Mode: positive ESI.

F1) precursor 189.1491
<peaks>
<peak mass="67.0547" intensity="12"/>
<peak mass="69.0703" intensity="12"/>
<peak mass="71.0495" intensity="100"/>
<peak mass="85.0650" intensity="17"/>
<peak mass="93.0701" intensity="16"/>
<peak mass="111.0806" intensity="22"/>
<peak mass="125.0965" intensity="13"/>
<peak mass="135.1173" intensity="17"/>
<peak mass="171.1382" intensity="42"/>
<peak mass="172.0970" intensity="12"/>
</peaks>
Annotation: Ion C10H21O3+, likely [M+H]+ of C10H20O3; structure open. Confidence 0.96. Observed at 2.5 min.
Possible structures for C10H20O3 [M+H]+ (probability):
  6% 10-Hydroxydecanoic acid, O=C(O)CCCCCCCCCO
  4% 2,6-Dimethyl-7-octene-2,3,6-triol, C=CC(C)(O)CCC(O)C(C)(C)O
  90% other
Annotated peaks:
  67.0547 C5H7+
  69.0703 C5H9+
  71.0495 C4H7O+
  85.0650 C5H9O+
  93.0701 C7H9+ (C3H12O3 lost)
  111.0806 C7H11O+ (C3H10O2 lost)
  125.0965 C8H13O+ (C2H8O2 lost)
  135.1173 C10H15+ (3 H2O lost)
  171.1382 C10H19O2+ (H2O lost)

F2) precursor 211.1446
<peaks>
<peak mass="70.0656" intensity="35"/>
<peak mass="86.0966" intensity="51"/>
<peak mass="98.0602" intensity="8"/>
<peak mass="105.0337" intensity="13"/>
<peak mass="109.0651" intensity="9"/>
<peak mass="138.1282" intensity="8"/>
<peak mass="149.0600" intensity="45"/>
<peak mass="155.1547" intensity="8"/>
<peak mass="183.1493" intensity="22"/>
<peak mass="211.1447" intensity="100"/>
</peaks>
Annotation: Ion C11H19N2O2+, likely [M+H]+ of C11H18N2O2; structure open. Class: Carboxylic acids and derivatives. Confidence 0.93. Observed at 2.4 min.
Possible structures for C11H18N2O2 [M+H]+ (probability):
  22% Cyclo(proline-leucine), CC(C)CC1NC(=O)C2CCCN2C1=O
  78% other
Annotated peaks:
  70.0656 C4H8N+
  86.0966 C5H12N+
  98.0602 C5H8NO+
  105.0337 C7H5O+
  109.0651 C7H9O+
  138.1282 C9H16N+ (C2H3NO2 lost)
  155.1547 C9H19N2+ (C2O2 lost)
  183.1493 C10H19N2O+ (CO lost)
  211.1447 C11H19N2O2+ (precursor)

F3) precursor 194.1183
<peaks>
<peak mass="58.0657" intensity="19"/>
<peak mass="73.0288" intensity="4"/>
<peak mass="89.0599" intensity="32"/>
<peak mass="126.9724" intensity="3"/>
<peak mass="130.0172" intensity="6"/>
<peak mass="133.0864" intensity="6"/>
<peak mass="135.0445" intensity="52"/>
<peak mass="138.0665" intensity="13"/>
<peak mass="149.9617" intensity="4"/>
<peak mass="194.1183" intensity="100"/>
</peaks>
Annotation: The ion is C11H16NO2+. Confidence 0.99. Observed at 2.5 min.
Possible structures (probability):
  22% (3-carboxyphenyl)methyl-trimethylazanium, C[N+](C)(C)Cc1cccc(C(=O)O)c1 as [M]+
  17% (4-carboxyphenyl)methyl-trimethylazanium, C[N+](C)(C)Cc1ccc(C(=O)O)cc1 as [M]+
  11% 1,3-Benzodioxolylbutanamine, CCC(N)Cc1ccc2c(c1)OCO2 as [M+H]+
  3% C[N+](C)(C)CC(=O)c1ccc(O)cc1 as [M]+ (in silico)
  47% other
Annotated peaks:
  58.0657 C3H8N+
  73.0288 C3H5O2+
  135.0445 C8H7O2+ (C3H9N lost)
  194.1183 C11H16NO2+ (precursor)

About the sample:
Organism or sample type: Homo sapiens
Mass spectrometer: Q Exactive
Sample metadata: material: serum
Data set: U19 T1000 Serum Untargeted Metabolomics
Tags: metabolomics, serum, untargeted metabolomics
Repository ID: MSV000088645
